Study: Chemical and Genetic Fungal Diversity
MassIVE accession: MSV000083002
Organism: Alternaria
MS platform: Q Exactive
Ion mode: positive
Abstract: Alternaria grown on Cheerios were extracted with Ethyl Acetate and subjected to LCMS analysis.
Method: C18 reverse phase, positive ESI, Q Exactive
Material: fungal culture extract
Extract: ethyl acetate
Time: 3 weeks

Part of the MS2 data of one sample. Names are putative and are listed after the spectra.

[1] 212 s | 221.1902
s, 25-100%: 95.0856 [C7H11+],107.0856 [C8H11+],109.1013 [C8H13+],119.0856 [C9H11+],133.1013 [C10H13+ (C5H12O lost)],147.1169 [C11H15+ (C4H10O lost)],155.0359,161.1326 [C12H17+ (C3H8O lost)],163.1482 [C12H19+ (C3H6O lost)],177.0309,180.1020,203.1796 [C15H23+ (H2O lost)],221.1900 [precursor] | m, 5-25%: 69.0700 [C5H9+],81.0700 [C6H9+],97.0649 [C6H9O+],97.0887,105.0700 [C8H9+],121.1012 [C9H13+],123.1169 [C9H15+ (C6H10O lost)],135.0806 [C9H11O+ (C6H14 lost)],135.1169 [C10H15+ (C5H10O lost)],162.0914,163.0755,164.0412,181.0860,186.0364,193.0497
[2] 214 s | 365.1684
s, 25-100%: 365.1680 [precursor] | m, 5-25%: 154.0475 [C5H9NNaO3+],234.1101 [C11H17NNaO3+],268.1157 [C11H19NNaO5+ (C5H7NO lost)] | w, 0-5%: 163.0730,219.0657,220.0685,261.0760,262.0793,264.0582,269.1193,306.0705,306.1311 [C14H21NNaO5+ (C2H5NO lost)],337.1744 [C15H26N2NaO5+ (CO lost)]
[3] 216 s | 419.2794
s, 25-100%: 81.0700 [C6H9+],93.0700 [C7H9+],95.0856 [C7H11+],107.0856 [C8H11+],109.1013 [C8H13+],111.0805 [C7H11O+],119.0856 [C9H11+],121.1013 [C9H13+],151.1118,177.0909,365.2476 [C25H33O2+ (3 H2O lost)],383.2582 [C25H35O3+ (2 H2O lost)],401.2688 [C25H37O4+ (H2O lost)],419.2791 [precursor] | m, 5-25%: 83.0492 [C5H7O+],105.0700 [C8H9+],109.0649 [C7H9O+],123.0805 [C8H11O+],133.1013 [C10H13+],145.1012 [C11H13+],147.1170 [C11H15+],149.0961 [C10H13O+],151.0753 [C9H11O2+],159.1170 [C12H15+],161.1325 [C12H17+],165.0907,319.1904,402.2714
[4] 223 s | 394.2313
s, 25-100%: 86.0965 [C5H12N+],196.0946 [C8H15NNaO3+],291.1681 [C14H24N2NaO3+],309.1785 [C14H26N2NaO4+ (C4H7NO lost)],394.2314 [precursor] | m, 5-25%: 95.0492 [C6H7O+],100.1121 [C6H14N+],125.0598 [C7H9O2+],126.0527 [C4H9NNaO2+],139.0755 [C8H11O2+],161.0598 [C10H9O2+],163.0740,179.0703 [C10H11O3+],181.0860 [C10H13O3+],182.0789 [C7H13NNaO3+],193.0952 [C8H14N2NaO2+],203.1067 [C13H15O2+],206.0636,215.0738,225.1096 [C10H18NaO4+],247.1785 [C13H24N2NaO+],252.0692,269.1861 [C14H25N2O3+],292.1712 | w, 0-5%: 97.0649 [C6H9O+],102.0914 [C5H12NO+],197.0979,310.1820
[5] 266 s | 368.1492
s, 25-100%: 81.0700 [C6H9+],93.0700 [C7H9+],95.0856 [C7H11+],107.0856 [C8H11+],109.1013 [C8H13+],116.0707 [C5H10NO2+],119.0857 [C9H11+],121.0650 [C8H9O+],123.0806 [C8H11O+],124.0395 [C6H6NO2+],125.0599 [C7H9O2+],137.0599 [C8H9O2+],143.0857 [C11H11+],157.0984,171.1169 [C13H15+],176.0705 [C10H10NO2+],195.0292 [C9H7O5+],199.1120 [C14H15O+],211.1122 [C15H15O+],225.1603,227.1074 [C15H15O2+],239.1066 [C16H15O2+],267.1014 [C17H15O3+],291.1231 [C16H19O5+ (C5H3N lost)],322.1434 [C20H20NO3+ (CH2O2 lost)],350.1390 [C21H20NO4+ (H2O lost)],368.1497 [precursor] | m, 5-25%: 193.0498 [C10H9O4+]
[6] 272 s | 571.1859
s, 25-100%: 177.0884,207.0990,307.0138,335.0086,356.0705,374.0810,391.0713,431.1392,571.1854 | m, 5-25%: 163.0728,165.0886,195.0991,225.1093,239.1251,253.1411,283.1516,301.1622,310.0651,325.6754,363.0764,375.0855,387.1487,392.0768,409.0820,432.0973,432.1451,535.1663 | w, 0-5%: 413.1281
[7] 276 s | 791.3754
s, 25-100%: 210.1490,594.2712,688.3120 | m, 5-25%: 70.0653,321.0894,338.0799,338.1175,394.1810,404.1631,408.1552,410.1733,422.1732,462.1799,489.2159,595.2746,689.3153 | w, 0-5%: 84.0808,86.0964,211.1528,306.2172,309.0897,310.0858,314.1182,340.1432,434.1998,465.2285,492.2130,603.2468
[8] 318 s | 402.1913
s, 25-100%: 199.1120 [C14H15O+],227.1069 [C15H15O2+] | m, 5-25%: 81.0700 [C6H9+],91.0543 [C7H7+],93.0700 [C7H9+],95.0856 [C7H11+],105.0700 [C8H9+],107.0857 [C8H11+],109.1014 [C8H13+],119.0857 [C9H11+],121.1013 [C9H13+],133.1014 [C10H13+],143.0859 [C11H11+],147.0806 [C10H11O+],159.0806 [C11H11O+],171.0806 [C12H11O+],171.1169 [C13H15+],184.0887,200.1155,226.1227 [C15H16NO+],230.0813 [C13H12NO3+],259.1331 [C16H19O3+],307.1320 [C20H19O3+ (C2H9NO3 lost)],324.1599 [C20H22NO3+ (C2H6O3 lost)],334.1438 [C21H20NO3+ (CH8O3 lost)],352.1547 [C21H22NO4+ (CH6O2 lost)],383.2595,384.1803 [C22H26NO5+ (H2O lost)]
[9] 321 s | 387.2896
s, 25-100%: 81.0700 [C6H9+],93.0700 [C7H9+],95.0856 [C7H11+],107.0856 [C8H11+],109.1013 [C8H13+],119.0856 [C9H11+],121.1013 [C9H13+],123.1169 [C9H15+],133.1013 [C10H13+],135.1170 [C10H15+],145.1012 [C11H13+],147.1169 [C11H15+],149.1325 [C11H17+],159.1169 [C12H15+],161.1325 [C12H17+],163.1481 [C12H19+],173.1326 [C13H17+],180.0656,185.1327 [C14H17+],199.1483 [C15H19+],259.1695 [C17H23O2+],295.2421,298.1804,342.2064,369.2796 [C25H37O2+ (H2O lost)],387.2907 [precursor] | m, 5-25%: 152.0706,324.1957
[10] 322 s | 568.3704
s, 25-100%: 72.0809 [C4H10N+],86.0965 [C5H12N+],114.0550 [C5H8NO2+],175.1078 [C7H15N2O3+],182.1177 [C10H16NO2+],267.1706 [C14H23N2O3+],455.2864 [C22H39N4O6+],568.3706 [precursor] | m, 5-25%: 58.0654 [C3H8N+],86.0601 [C4H8NO+],157.0972 [C7H13N2O2+],161.0922 [C6H13N2O3+],185.1285 [C9H17N2O2+],194.1177 [C11H16NO2+],199.1444 [C10H19N2O2+],213.1601 [C11H21N2O2+],271.1654 [C13H23N2O4+],285.1808 [C14H25N2O4+],295.2017 [C16H27N2O3+],309.6622,328.2228 [C16H30N3O4+],380.2530,408.2856 [C22H38N3O4+],456.2894,469.3016 [C23H41N4O6+ (C5H9NO lost)] | w, 0-5%: 398.2650 [C20H36N3O5+],427.2903 [C21H39N4O5+],540.3724
[11] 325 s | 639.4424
s, 25-100%: 194.1178 [C11H16NO2+],453.3073 [C23H41N4O5+],481.3009 [C24H41N4O6+],566.3912 [C29H52N5O6+ (C3H7NO lost)],594.3864 [C30H52N5O7+ (C2H7N lost)] | m, 5-25%: 58.0655 [C3H8N+],100.1122 [C6H14N+],114.0551 [C5H8NO2+],157.0972 [C7H13N2O2+],175.1079 [C7H15N2O3+],212.1282 [C11H18NO3+],271.1654 [C13H23N2O4+],283.1654 [C14H23N2O4+],340.2228 [C17H30N3O4+],368.2550 [C19H34N3O4+],454.3104,482.3047,567.3954,595.3894 | w, 0-5%: 70.0652 [C4H8N+],166.1229 [C10H16NO+],195.1210,199.1450 [C10H19N2O2+],255.1706 [C13H23N2O3+],279.2064,316.6700,396.2490,439.2908
[12] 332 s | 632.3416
s, 25-100%: 632.3394 [precursor] | w, 0-5%: 177.0886,195.1495 [C11H19N2O+],223.1450 [C12H19N2O2+],326.1393,602.3512,604.3514
[13] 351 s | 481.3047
s, 25-100%: 58.0654 [C3H8N+],157.0970 [C7H13N2O2+],194.1173 [C11H16NO2+],453.3065 [C23H41N4O5+ (CO lost)] | m, 5-25%: 69.0699 [C5H9+],70.0651 [C4H8N+],166.1225 [C10H16NO+],175.1076 [C7H15N2O3+],184.1331 [C10H18NO2+],195.1207,212.1278 [C11H18NO3+],271.1650 [C13H23N2O4+],368.2540 [C19H34N3O4+],454.3098,481.3018 [precursor] | w, 0-5%: 55.0181 [C3H3O+],100.0392 [C4H6NO2+],126.1276 [C8H16N+],140.1068 [C8H14NO+],169.0973 [C8H13N2O2+],182.1175 [C10H16NO2+],183.1492 [C10H19N2O+],186.1124 [C9H16NO3+],225.1594,255.1700 [C13H23N2O3+],279.2062,283.1647 [C14H23N2O4+],340.2224 [C17H30N3O4+]
[14] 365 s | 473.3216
s, 25-100%: 100.1121 [C6H14N+],200.1647 [C11H22NO2+],228.1596 [C12H22NO3+] | w, 0-5%: 69.0700,95.0856,101.1155,201.1679,229.1630
[15] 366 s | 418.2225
s, 25-100%: 119.0857 [C9H11+],134.0966 [C9H12N+],152.0344 [C7H6NO3+],152.0706 [C8H10NO2+],170.0814 [C8H12NO3+],178.0500 [C9H8NO3+],196.0607 [C9H10NO4+],340.1908 [C21H26NO3+ (C2H6O3 lost)],358.2013 [C21H28NO4+ (C2H4O2 lost)],386.1964 [C22H28NO5+ (CH4O lost)] | m, 5-25%: 58.0655 [C3H8N+],81.0699 [C6H9+],95.0855 [C7H11+],120.0890,126.0551 [C6H8NO2+],143.0816,161.1325 [C12H17+],163.1483 [C12H19+],173.1329 [C13H17+],200.0919 [C9H14NO4+],215.1436 [C15H19O+],228.0866 [C10H14NO5+],296.1648 [C19H22NO2+],314.1751 [C19H24NO3+],342.1698 [C20H24NO4+ (C3H8O2 lost)],387.2008,399.2786,418.2169
[16] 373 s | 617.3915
s, 25-100%: 95.0856 [C7H11+],130.0500 [C5H8NO3+],147.0765 [C5H11N2O3+],155.0816 [C7H11N2O2+],164.0707 [C9H10NO2+],232.1294 [C9H18N3O4+],261.2216 [C18H29O+],317.2475 [C21H33O2+],335.2581 [C21H35O3+] | m, 5-25%: 69.0336 [C4H5O+],81.0700 [C6H9+],84.0445 [C4H6NO+],95.0492 [C6H7O+],101.0711 [C4H9N2O+],103.0867 [C4H11N2O+],107.0856 [C8H11+],121.1013 [C9H13+],123.0805 [C8H11O+],129.0658 [C5H9N2O2+],172.1081 [C7H14N3O2+],185.0922 [C8H13N2O3+],193.1588 [C13H21O+],214.1188 [C9H16N3O3+],215.1027 [C9H15N2O4+],283.1402 [C12H19N4O4+],289.2527 [C20H33O+],386.2689 [C24H36NO3+],600.3658 [C33H50N3O7+ (NH3 lost)]
[17] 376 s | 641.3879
s, 25-100%: 641.3891 [precursor] | m, 5-25%: 513.3302,596.3669 [C32H51N3NaO6+ (CH3NO lost)] | w, 0-5%: 100.1112,152.0309,223.0688 [C8H12N2NaO4+],254.1109 [C9H17N3NaO4+],261.1211 [C12H18N2NaO3+],279.1317 [C12H20N2NaO4+],313.1049,339.2892 [C21H39O3+],351.1283 [C13H20N4NaO6+],351.1916 [C18H27N2O5+],362.1686 [C16H25N3NaO5+],382.2720 [C23H37NNaO2+],390.1646,407.1902 [C17H28N4NaO6+],409.2832 [C24H38N2NaO2+],427.2946,428.2784,494.3370,495.3197,501.2613,512.3164,514.3335,595.3604,597.3753,624.3616 [C33H51N3NaO7+ (NH3 lost)]
[18] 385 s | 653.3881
s, 25-100%: 653.3879 [precursor] | m, 5-25%: 525.3301,608.3672 [C33H51N3NaO6+ (CH3NO lost)] | w, 0-5%: 73.0648,123.0530 [C4H8N2NaO+],151.0478 [C5H8N2NaO2+],152.0318 [C5H7NNaO3+],169.0583 [C5H10N2NaO3+],221.0534 [C8H10N2NaO4+],254.1112 [C9H17N3NaO4+],277.1164 [C12H18N2NaO4+],304.0901 [C12H15N3NaO5+],305.1257,323.1329,332.0853 [C13H15N3NaO6+],349.1118 [C13H18N4NaO6+],350.1191 [C24H16NO2+],360.1523 [C16H23N3NaO5+],371.2561 [C22H36NaO3+],388.1488 [C17H23N3NaO6+],405.1743 [C17H26N4NaO6+],421.2821,422.2648,506.3355 [C29H45N3NaO3+],507.3201,526.3336,609.3678,636.3618 [C34H51N3NaO7+ (NH3 lost)]
[19] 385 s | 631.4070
s, 25-100%: 95.0856 [C7H11+],130.0500 [C5H8NO3+],147.0765 [C5H11N2O3+],155.0816 [C7H11N2O2+],164.0707 [C9H10NO2+],232.1293 [C9H18N3O4+],275.2371 [C19H31O+],331.2635 [C22H35O2+] | m, 5-25%: 69.0337 [C4H5O+],69.0700 [C5H9+],81.0700 [C6H9+],84.0444 [C4H6NO+],101.0711 [C4H9N2O+],103.0867 [C4H11N2O+],107.0855 [C8H11+],109.1013 [C8H13+],123.0806 [C8H11O+],129.0659 [C5H9N2O2+],172.1082 [C7H14N3O2+],185.0921 [C8H13N2O3+],207.1745 [C14H23O+],214.1187 [C9H16N3O3+],215.1027 [C9H15N2O4+],283.1401 [C12H19N4O4+],303.2684 [C21H35O+],349.2735 [C22H37O3+],400.2847 [C25H38NO3+],614.3799 [C34H52N3O7+ (NH3 lost)]
[20] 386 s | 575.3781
s, 25-100%: 575.3777 [precursor] | m, 5-25%: 447.3193,530.3566 [C28H49N3NaO5+ (CH3NO lost)] | w, 0-5%: 57.0702 [C4H9+],67.0544 [C5H7+],69.0700 [C5H9+],71.0856 [C5H11+],81.0700 [C6H9+],83.0857 [C6H11+],85.1013 [C6H13+],95.0856 [C7H11+],109.1014 [C8H13+],123.0529 [C4H8N2NaO+],126.0527 [C4H9NNaO2+],151.0481 [C5H8N2NaO2+],152.0321 [C5H7NNaO3+],169.0587 [C5H10N2NaO3+],223.0689 [C8H12N2NaO4+],316.2609,334.0998 [C13H17N3NaO6+],343.2722 [C20H36N2NaO+],351.1273 [C13H20N4NaO6+],360.1801,428.3249 [C24H43N3NaO2+],429.3086,448.3224,531.3575,558.3517 [C29H49N3NaO6+ (NH3 lost)]

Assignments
1 (221.1902): Composition C15H25O+; not identified further.
2 (365.1684): C16H26N2NaO6+; most likely C16H26N2O6 as [M+Na]+. No structure assigned. Likely class: Carboxylic acids and derivatives.
3 (419.2794): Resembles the [M+H]+ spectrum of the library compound (CC(CCC(=O)O)C1CCC2C3CC(=O)C4CC(O)CCC4(C)C3CCC12C, m/z 391.2843); the precursor differs by +CO. Formula C25H38O5, [M+H]+. The scaffold is a hypothesis.
4 (394.2313): C18H33N3NaO5+; most likely C18H33N3O5 as [M+Na]+. No structure assigned. Likely class: Carboxylic acids and derivatives.
5 (368.1492): Tentative composition C21H22NO5+.
6 (571.1859): Unknown.
7 (791.3754): No annotation.
8 (402.1913): C22H28NO6+; most likely C22H27NO6 as [M+H]+. No structure assigned.
Candidates for C22H27NO6 [M+H]+, with the chance of each: 0.32 Lucilactaene, CC=C(C=C(C)C=CC=CC=C(C)C(=O)C1C(O)=NC2(O)CCOC12)C(=O)OC | 0.15 CC=C(C=C(C)C=CC=CC=C(C)C(=O)C12OC1C(CCO)NC2=O)C(=O)OC | 0.53 not listed
9 (387.2896): Level 3: related to the [M+H-2H2O]+ ion of Lithocholic acid, CC(CCC(=O)O)C1CCC2C3CCC4CC(O)CCC4(C)C3CCC12C, with +CH2O2 (+46.0055 Da). Ion formula C25H39O3+. The formula is firmer than the structure.
10 (568.3704): C28H50N5O7+; most likely C28H49N5O7 as [M+H]+. No structure assigned. Likely class: Peptidomimetics.
11 (639.4424): Tentative composition C32H59N6O7+.
12 (632.3416): C30H51KN5O7+; most likely C30H51N5O7 as [M+K]+. No structure assigned. Likely class: Peptidomimetics. Another ion of the same compound would help confirm this.
13 (481.3047): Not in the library, but it fragments like Destruxin B (CCC(C)C1NC(=O)C2CCCN2C(=O)C(CC(C)C)OC(=O)CCNC(=O)C(C)N(C)C(=O)C(C(C)C)N(C)C1=O) offset by -113.0841 = -C6H11NO. So [M+H]+ of C24H40N4O6. Treat the relationship as a lead only.
14 (473.3216): Composition C24H45N2O7+; not identified further. Likely class: Peptidomimetics.
15 (418.2225): Composition C23H32NO6+; not identified further.
16 (617.3915): C33H53N4O7+; most likely C33H52N4O7 as [M+H]+. No structure assigned.
17 (641.3879): C33H54N4NaO7+; most likely C33H54N4O7 as [M+Na]+. No structure assigned.
18 (653.3881): C34H54N4NaO7+; most likely C34H54N4O7 as [M+Na]+. No structure assigned.
19 (631.4070): C34H55N4O7+; most likely C34H54N4O7 as [M+H]+. No structure assigned.
Candidates for C34H54N4O7 [M+H]+, with the chance of each: 0.13 C=C1NC(=O)C(C)C(CCC(C)C(=O)C=CC(C)=CCCC(C)CCCC)OC(=O)C(CCC(N)=O)NC(=O)C(C)CNC1=O (in silico) | 0.87 not listed
20 (575.3781): C29H52N4NaO6+; most likely C29H52N4O6 as [M+Na]+. No structure assigned.
